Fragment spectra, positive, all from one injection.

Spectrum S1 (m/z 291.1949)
1) 291.195;28.5 C18H27O3+ (precursor)
2) 273.184;7.1 C18H25O2+
3) 245.189;12.0 C17H25O+
4) 193.122;100.0 C12H17O2+
5) 165.091;43.8 C10H13O2+
6) 151.112;5.6 C10H15O+
7) 151.075;6.7 C9H11O2+
8) 109.101;7.2 C8H13+
9) 107.085;9.5 C8H11+
10) 99.080;6.0 C6H11O+
11) 95.085;4.8 C7H11+
12) 93.070;8.5 C7H9+
13) 81.070;10.0 C6H9+
14) 79.054;7.0 C6H7+
Call: The ion is C18H27O3+. Eluted at 5.8 min.

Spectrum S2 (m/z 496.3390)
1) 496.339;11.3 C24H51NO7P+ (precursor)
2) 478.328;5.4 C24H49NO6P+
3) 184.073;100.0 C5H15NO4P+
4) 125.000;10.8 C2H6O4P+
5) 104.107;73.8 C5H14NO+
6) 86.096;25.0 C5H12N+
Call: lysophosphatidylcholine; LPC 16:0; C24H50NO7P; [M+H]+. Eluted at 5.8 min.

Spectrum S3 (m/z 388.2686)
1) 269.247;100.0 C17H33O2+
2) 217.143;8.0 C11H21O4+
3) 153.091;9.1 C9H13O2+
4) 137.095;6.4 C9H13O+
5) 136.040;5.8
6) 135.080;6.3 C9H11O+
7) 125.096;11.9
8) 119.085;10.2 C9H11+
9) 102.929;5.8
10) 99.080;6.6 C6H11O+
11) 97.101;10.2 C7H13+
12) 95.085;6.7 C7H11+
13) 81.070;6.2 C6H9+
14) 76.872;5.0
Call: Tentative composition C20H38NO6+. Eluted at 5.8 min.

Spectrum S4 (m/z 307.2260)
1) 307.226;33.4 C19H31O3+ (precursor)
2) 261.184;40.9 C17H25O2+
3) 163.111;34.9 C11H15O+
4) 151.111;100.0 C10H15O+
5) 123.080;19.1 C8H11O+
6) 109.101;14.7 C8H13+
7) 99.080;18.7 C6H11O+
8) 95.085;41.2 C7H11+
9) 95.049;30.4 C6H7O+
10) 93.070;18.1 C7H9+
11) 92.057;15.1
12) 91.054;17.7 C7H7+
13) 81.070;38.7 C6H9+
14) 79.054;15.3 C6H7+
Call: The ion is C19H31O3+. Eluted at 5.8 min.

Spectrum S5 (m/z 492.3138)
1) 457.278;71.7 C24H41O8+
2) 273.169;91.8 C14H25O5+
3) 259.153;73.4 C13H23O5+
4) 227.127;46.6 C12H19O4+
5) 217.143;43.7 C11H21O4+
6) 203.127;37.0 C10H19O4+
7) 189.112;45.8 C9H17O4+
8) 175.096;36.6 C8H15O4+
9) 157.086;50.1 C8H13O3+
10) 139.075;39.4 C8H11O2+
11) 125.096;100.0
12) 111.080;52.2 C7H11O+
13) 97.101;53.0 C7H13+
14) 83.085;69.5 C6H11+
Call: Ion C24H46NO9+, likely [M+NH4]+ of C24H42O9; structure open. Eluted at 5.9 min.

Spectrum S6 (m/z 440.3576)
1) 423.330;16.2 C22H47O7+
2) 283.174;16.8 C12H27O7+
3) 229.216;4.1 C14H29O2+
4) 177.112;11.7 C8H17O4+
5) 133.086;45.9 C6H13O3+
6) 89.060;100.0 C4H9O2+
7) 85.101;20.3 C6H13+
Call: Ion C22H50NO7+, likely [M+NH4]+ of C22H46O7; structure open. Likely class: Organooxygen compounds. Eluted at 5.9 min.
Ranked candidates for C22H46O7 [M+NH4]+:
  CCCCCCCCCCOCCOCCOCCOCCOCCOCCO: 0.45
  CC(C)CCCCCCCOCCOCCOCCOCCOCCOCCO: 0.06
  something else: 0.49

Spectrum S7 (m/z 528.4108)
1) 511.384;11.9 C26H55O9+
2) 371.226;4.7 C16H35O9+
3) 229.217;8.1
4) 177.112;15.6 C8H17O4+
5) 133.086;43.9 C6H13O3+
6) 117.091;5.0 C6H13O2+
7) 89.060;100.0 C4H9O2+
8) 87.044;4.0 C4H7O2+
9) 85.101;25.6 C6H13+
Call: Ion C26H58NO9+, likely [M+NH4]+ of C26H54O9; structure open. Likely class: Organooxygen compounds. Eluted at 5.9 min.
Ranked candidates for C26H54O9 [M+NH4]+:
  CCCCCCCCCCOCCOCCOCCOCCOCCOCCOCCOCCO: 0.46
  CC(C)CCCCCCCOCCOCCOCCOCCOCCOCCOCCOCCO: 0.05
  something else: 0.49

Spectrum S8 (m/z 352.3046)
1) 352.299;6.2
2) 335.279;24.2 C18H39O5+
3) 232.216;4.8
4) 195.122;32.7 C8H19O5+
5) 177.111;8.8
6) 151.096;4.6 C6H15O4+
7) 133.086;42.3
8) 124.138;4.0
9) 121.101;4.0 C9H13+
10) 89.060;100.0
11) 85.101;24.4 C6H13+
Call: Ion C18H42NO5+, likely [M+NH4]+ of C18H38O5; structure open. Likely class: Organooxygen compounds. Eluted at 5.9 min.
Ranked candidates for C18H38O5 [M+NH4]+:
  2-[2-[2-(2-decoxyethoxy)ethoxy]ethoxy]ethanol, CCCCCCCCCCOCCOCCOCCOCCO: 0.37
  2-[2-[2-[2-(8-methylnonoxy)ethoxy]ethoxy]ethoxy]ethanol, CC(C)CCCCCCCOCCOCCOCCOCCO: 0.05
  something else: 0.58

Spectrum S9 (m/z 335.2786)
1) 289.179;22.1
2) 261.185;8.8
3) 195.122;12.7 C8H19O5+
4) 191.106;5.8
5) 177.090;11.4
6) 151.096;5.0 C6H15O4+
7) 133.086;22.3
8) 123.081;5.2 C8H11O+
9) 107.085;6.4 C8H11+
10) 95.085;8.0 C7H11+
11) 93.070;9.1 C7H9+
12) 89.060;100.0
13) 85.101;23.9 C6H13+
14) 81.070;10.4 C6H9+
Call: Ion C18H39O5+, likely [M+H]+ of C18H38O5; structure open. Likely class: Organooxygen compounds. Eluted at 5.9 min.
Ranked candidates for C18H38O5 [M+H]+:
  2-[2-[2-(2-decoxyethoxy)ethoxy]ethoxy]ethanol, CCCCCCCCCCOCCOCCOCCOCCO: 0.30
  2-[2-[2-[2-(3-methylnonoxy)ethoxy]ethoxy]ethoxy]ethanol, CCCCCCC(C)CCOCCOCCOCCOCCO: 0.07
  2-[2-[2-[2-(8-methylnonoxy)ethoxy]ethoxy]ethoxy]ethanol, CC(C)CCCCCCCOCCOCCOCCOCCO: 0.06
  2-[2-[2-[2-(7-methylnonoxy)ethoxy]ethoxy]ethoxy]ethanol, CCC(C)CCCCCCOCCOCCOCCOCCO: 0.03
  something else: 0.54

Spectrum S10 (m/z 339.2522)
1) 339.251;33.4 C20H35O4+ (precursor)
2) 293.210;100.0 C18H29O3+
3) 275.200;82.8 C18H27O2+
4) 153.091;37.5
5) 133.101;34.7 C10H13+
6) 121.101;62.3 C9H13+
7) 109.101;40.2 C8H13+
8) 107.085;47.9 C8H11+
9) 97.101;34.0 C7H13+
10) 95.085;60.3 C7H11+
11) 93.070;47.3 C7H9+
12) 83.086;31.9 C6H11+
13) 81.070;73.8 C6H9+
14) 79.054;26.9 C6H7+
Call: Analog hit: FA 18:2;O3 | [M+H-H2O]+ | delta +28.0313 | +C2H4. That gives C20H35O4+. Treat the relationship as a lead only. Eluted at 5.9 min.

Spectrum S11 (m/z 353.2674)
1) 353.269;50.7 C21H37O4+ (precursor)
2) 279.232;43.4
3) 251.236;22.8
4) 183.138;47.7 C11H19O2+
5) 169.158;20.9
6) 169.122;80.3 C10H17O2+
7) 135.116;31.5 C10H15+
8) 123.116;22.9 C9H15+
9) 121.101;29.2 C9H13+
10) 109.101;65.5 C8H13+
11) 107.085;28.7 C8H11+
12) 95.085;100.0 C7H11+
13) 93.070;30.1 C7H9+
14) 81.070;98.7 C6H9+
Call: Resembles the [M+H]+ spectrum of FA 20:3 (m/z 307.2632); the precursor differs by +CH2O2. So [M+H]+ of C21H36O4. Treat the relationship as a lead only. Eluted at 5.9 min.

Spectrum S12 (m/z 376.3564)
1) 376.357;56.7 C25H46NO+ (precursor)
2) 256.263;4.7 C16H34NO+
3) 240.268;7.9 C16H34N+
4) 211.205;7.4 C14H27O+
5) 135.080;9.8 C9H11O+
6) 119.085;100.0 C9H11+
7) 117.070;16.9 C9H9+
8) 91.054;14.6 C7H7+
Call: The ion is C25H46NO+. Likely class: Benzene and substituted derivatives. Eluted at 5.9 min.

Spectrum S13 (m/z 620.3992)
1) 585.362;23.2 C31H53O10+
2) 443.263;34.5 C23H39O8+
3) 415.269;27.6 C22H39O7+
4) 387.237;32.0 C20H35O7+
5) 369.227;37.4 C20H33O6+
6) 227.127;54.8 C12H19O4+
7) 217.143;26.2 C11H21O4+
8) 189.112;62.7 C9H17O4+
9) 171.101;18.1 C9H15O3+
10) 153.091;22.4 C9H13O2+
11) 135.080;18.4 C9H11O+
12) 125.096;100.0
13) 107.085;26.2 C8H11+
14) 97.101;61.8 C7H13+
Call: Ion C31H58NO11+, likely [M+NH4]+ of C31H54O11; structure open. Eluted at 5.9 min.

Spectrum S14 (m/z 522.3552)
1) 522.357;16.9 C26H53NO7P+ (precursor)
2) 504.344;7.1 C26H51NO6P+
3) 184.073;100.0 C5H15NO4P+
4) 125.000;11.6 C2H6O4P+
5) 104.107;73.3 C5H14NO+
6) 86.096;24.1 C5H12N+
Call: Fragments are those of a lysophosphatidylcholine. Mass fits LPC 18:1, C26H52NO7P, as [M+H]+. Eluted at 5.9 min.

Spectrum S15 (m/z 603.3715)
1) 443.262;25.0 C23H39O8+
2) 415.269;19.4 C22H39O7+
3) 387.238;21.3 C20H35O7+
4) 369.227;27.5 C20H33O6+
5) 227.127;46.4 C12H19O4+
6) 217.143;22.9 C11H21O4+
7) 189.112;58.7 C9H17O4+
8) 171.101;15.8 C9H15O3+
9) 153.091;19.5 C9H13O2+
10) 135.080;14.0 C9H11O+
11) 125.096;100.0
12) 107.085;31.3 C8H11+
13) 97.101;73.5 C7H13+
14) 83.085;18.8 C6H11+
Call: Ion C31H55O11+, likely [M+H]+ of C31H54O11; structure open. Eluted at 5.9 min.

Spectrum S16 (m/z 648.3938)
1) 613.357;23.8 C32H53O11+
2) 443.263;46.5 C23H39O8+
3) 415.232;26.9 C21H35O8+
4) 397.221;46.3 C21H33O7+
5) 227.127;100.0 C12H19O4+
6) 217.143;16.3 C11H21O4+
7) 189.112;56.3 C9H17O4+
8) 171.101;18.5 C9H15O3+
9) 153.091;24.1 C9H13O2+
10) 135.080;15.1 C9H11O+
11) 125.096;88.2
12) 107.085;20.6 C8H11+
13) 97.101;54.4 C7H13+
14) 83.085;13.8 C6H11+
Call: Ion C32H58NO12+, likely [M+NH4]+ of C32H54O12; structure open. Eluted at 6.0 min.

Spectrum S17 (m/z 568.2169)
1) 193.086;15.8 C11H13O3+
2) 149.059;100.0 C9H9O2+
3) 105.033;20.1 C7H5O+
Call: Ion C30H34NO10+, likely [M+NH4]+ of C30H30O10; structure open. Eluted at 6.0 min.
Ranked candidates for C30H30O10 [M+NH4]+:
  O=C(OCCOCCOC(=O)c1ccccc1C(=O)OCCOCCOC(=O)c1ccccc1)c1ccccc1 (in silico): 0.19
  something else: 0.81

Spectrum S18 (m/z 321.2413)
1) 321.241;74.9 C20H33O3+ (precursor)
2) 275.200;65.6 C18H27O2+
3) 177.127;26.7 C12H17O+
4) 165.126;26.8 C11H17O+
5) 163.112;31.2 C11H15O+
6) 159.117;25.5 C12H15+
7) 151.111;100.0 C10H15O+
8) 145.101;25.1 C11H13+
9) 137.096;26.3 C9H13O+
10) 119.085;31.3 C9H11+
11) 107.085;27.8 C8H11+
12) 95.085;50.9 C7H11+
13) 95.049;53.4 C6H7O+
14) 81.070;38.5 C6H9+
Call: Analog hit: FA 18:2;O3 | [M+H-2H2O]+ | delta +28.0313 | +C2H4. That gives C20H33O3+. Reads as C2H4 more (chain two carbons longer, or two methyls). The link is tentative. Eluted at 6.1 min.

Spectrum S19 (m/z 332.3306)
1) 332.331;35.5 C23H42N+ (precursor)
2) 212.237;13.4 C14H30N+
3) 136.112;11.4 C9H14N+
4) 119.085;100.0 C9H11+
5) 91.054;15.3 C7H7+
Call: The ion is C23H42N+. Eluted at 6.1 min.

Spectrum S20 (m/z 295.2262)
1) 295.227;40.6 C18H31O3+ (precursor)
2) 277.216;100.0 C18H29O2+
3) 161.132;38.4 C12H17+
4) 151.111;67.8 C10H15O+
5) 133.101;52.0 C10H13+
6) 119.085;41.4 C9H11+
7) 107.085;56.4 C8H11+
8) 105.070;52.3 C8H9+
9) 99.080;59.6 C6H11O+
10) 95.085;58.0 C7H11+
11) 93.070;85.0 C7H9+
12) 91.054;45.0 C7H7+
13) 81.070;70.1 C6H9+
14) 79.054;51.3 C6H7+
Call: The ion is C18H31O3+. Eluted at 6.1 min.

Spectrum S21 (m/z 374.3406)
1) 374.341;100.0 C25H44NO+ (precursor)
2) 240.268;27.4 C16H34N+
3) 239.237;3.2 C16H31O+
4) 211.205;4.1 C14H27O+
5) 133.064;31.6 C9H9O+
6) 119.085;8.6 C9H11+
7) 105.070;14.2 C8H9+
8) 91.054;1.7 C7H7+
Call: Ion C25H44NO+, likely [M]+ of C25H44NO; structure open. Eluted at 6.1 min.
Ranked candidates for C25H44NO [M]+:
  CCCCCCCCCCCCCC[N+](C)(C)Cc1ccc(C(C)=O)cc1 (in silico): 0.20
  something else: 0.80

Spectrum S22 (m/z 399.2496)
1) 399.249;8.3 C18H40O7P+ (precursor)
2) 299.161;46.3 C12H28O6P+ from *OP(=O)(OCCOCCCC)OCCOCCCC
3) 199.073;100.0 C6H16O5P+
4) 143.010;19.0 C2H8O5P+
5) 124.999;8.4 C2H6O4P+
6) 101.096;37.2 C6H13O+ from *CCOCCCC
7) 98.984;26.1 H4O4P+
8) 83.085;28.7 C6H11+
Call: Neutral formula C18H39O7P ([M+H]+); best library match Tri(butoxyethyl)phosphate, SMILES O(CCCC)CCOP(=O)(OCCOCCCC)OCCOCCCC. Compound class: Organic acids and derivatives / Organic phosphoric acids and derivatives. Eluted at 6.1 min.

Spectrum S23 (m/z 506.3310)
1) 471.294;45.4 C25H43O8+
2) 273.169;100.0 C14H25O5+
3) 227.127;44.1 C12H19O4+
4) 217.143;41.8 C11H21O4+
5) 189.112;42.2 C9H17O4+
6) 171.137;7.3 C10H19O2+
7) 171.101;17.0 C9H15O3+
8) 153.091;21.3 C9H13O2+
9) 135.080;20.8 C9H11O+
10) 125.096;94.5
11) 107.085;28.8 C8H11+
12) 97.101;59.0 C7H13+
13) 83.086;12.6 C6H11+
14) 79.054;7.8 C6H7+
Call: Ion C25H48NO9+, likely [M+NH4]+ of C25H44O9; structure open. Eluted at 6.1 min.

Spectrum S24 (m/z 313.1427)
1) 169.122;11.8
2) 153.091;8.2 C9H13O2+
3) 149.023;40.6 C8H5O3+
4) 141.091;16.0 C8H13O2+
5) 109.101;5.4 C8H13+
6) 99.080;6.1 C6H11O+
7) 97.101;5.6 C7H13+
8) 95.085;7.6 C7H11+
9) 91.054;100.0 C7H7+
10) 85.101;4.2 C6H13+
11) 81.070;4.7 C6H9+
Call: The ion is C19H21O4+. Likely class: Benzene and substituted derivatives. May be an in-source fragment. Eluted at 6.2 min.

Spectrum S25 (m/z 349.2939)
1) 195.122;10.2 C8H19O5+
2) 177.112;6.2
3) 133.086;27.3
4) 97.101;4.7 C7H13+
5) 93.070;5.8 C7H9+
6) 91.054;4.9 C7H7+
7) 89.060;100.0
8) 85.101;17.0 C6H13+
Call: The ion is C19H41O5+. Likely class: Organooxygen compounds. Eluted at 6.3 min.

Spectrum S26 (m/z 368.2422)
1) 323.185;41.6 C18H27O5+
2) 305.174;45.9 C18H25O4+
3) 287.164;100.0 C18H23O3+
4) 277.179;10.0 C17H25O3+
5) 259.169;81.6 C17H23O2+
6) 221.117;98.7 C13H17O3+
7) 219.137;20.0 C14H19O2+
8) 207.101;15.5 C12H15O3+
9) 195.101;17.9 C11H15O3+
10) 179.106;12.2 C11H15O2+
11) 179.070;26.6 C10H11O3+
12) 153.091;18.1 C9H13O2+
13) 93.070;12.0 C7H9+
14) 85.065;50.3 C5H9O+
Call: The ion is C20H34NO5+. Eluted at 6.3 min.

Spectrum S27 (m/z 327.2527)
1) 281.211;100.0 C17H29O3+
2) 263.200;65.8 C17H27O2+
3) 245.226;10.8 C18H29+
4) 151.112;29.6 C10H15O+
5) 137.096;10.8 C9H13O+
6) 133.101;10.4 C10H13+
7) 119.085;9.9 C9H11+
8) 109.101;13.4 C8H13+
9) 99.080;16.0 C6H11O+
10) 97.101;13.3 C7H13+
11) 95.085;19.9 C7H11+
12) 93.070;10.2 C7H9+
13) 83.086;10.7 C6H11+
14) 81.070;30.6 C6H9+
Call: Ion C19H35O4+, likely [M+H]+ of C19H34O4; structure open. Eluted at 6.4 min.

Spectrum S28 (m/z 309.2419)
1) 309.241;35.9 C19H33O3+ (precursor)
2) 263.200;100.0 C17H27O2+
3) 193.122;22.1 C12H17O2+
4) 151.111;70.8 C10H15O+
5) 147.116;21.3 C11H15+
6) 133.101;17.7 C10H13+
7) 109.101;28.8 C8H13+
8) 107.085;18.1 C8H11+
9) 99.080;23.3 C6H11O+
10) 97.101;23.5 C7H13+
11) 95.085;31.8 C7H11+
12) 93.070;18.4 C7H9+
13) 83.086;21.3 C6H11+
14) 81.070;41.5 C6H9+
Call: Ion C19H33O3+, likely [M+H]+ of C19H32O3; structure open. Likely class: Fatty Acyls. Eluted at 6.4 min.

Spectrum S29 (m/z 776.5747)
1) 257.246;6.1 C16H33O2+
2) 177.111;13.5 C8H17O4+
3) 133.086;43.8 C6H13O3+
4) 117.091;9.7 C6H13O2+
5) 89.060;100.0 C4H9O2+
6) 87.044;12.0 C4H7O2+
7) 85.101;14.6 C6H13+
Call: Ion C38H82NO14+, likely [M+NH4]+ of C38H78O14; structure open. Likely class: Organooxygen compounds. Eluted at 6.5 min.
Ranked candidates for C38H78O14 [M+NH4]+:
  CCCCCCCCCCCCOCCOCCOCCOCCOCCOCCOCCOCCOCCOCCOCCOCCOCCO: 0.30
  something else: 0.70

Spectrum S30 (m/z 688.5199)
1) 688.520;4.1 C34H74NO12+ (precursor)
2) 257.247;5.4 C16H33O2+
3) 177.112;12.2 C8H17O4+
4) 133.086;43.3 C6H13O3+
5) 117.091;8.8 C6H13O2+
6) 97.101;4.6 C7H13+
7) 89.060;100.0 C4H9O2+
8) 87.044;8.7 C4H7O2+
9) 85.101;18.2 C6H13+
Call: Level 3: related to the [M+NH4]+ ion of Polidocanol, CCCCCCCCCCCCOCCOCCOCCOCCOCCOCCOCCOCCOCCO, with +C4H8O2 (+88.0524 Da). That gives C34H70O12 ([M+NH4]+). Treat the relationship as a lead only. Eluted at 6.5 min.

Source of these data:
Species named by the depositors: Homo sapiens
Mass spectrometer: Q Exactive
Preparation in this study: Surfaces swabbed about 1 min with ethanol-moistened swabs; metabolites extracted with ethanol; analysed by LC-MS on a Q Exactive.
Material: surface swab
Extract: ethanol
Setting: house
Study: Homechem LCMS data
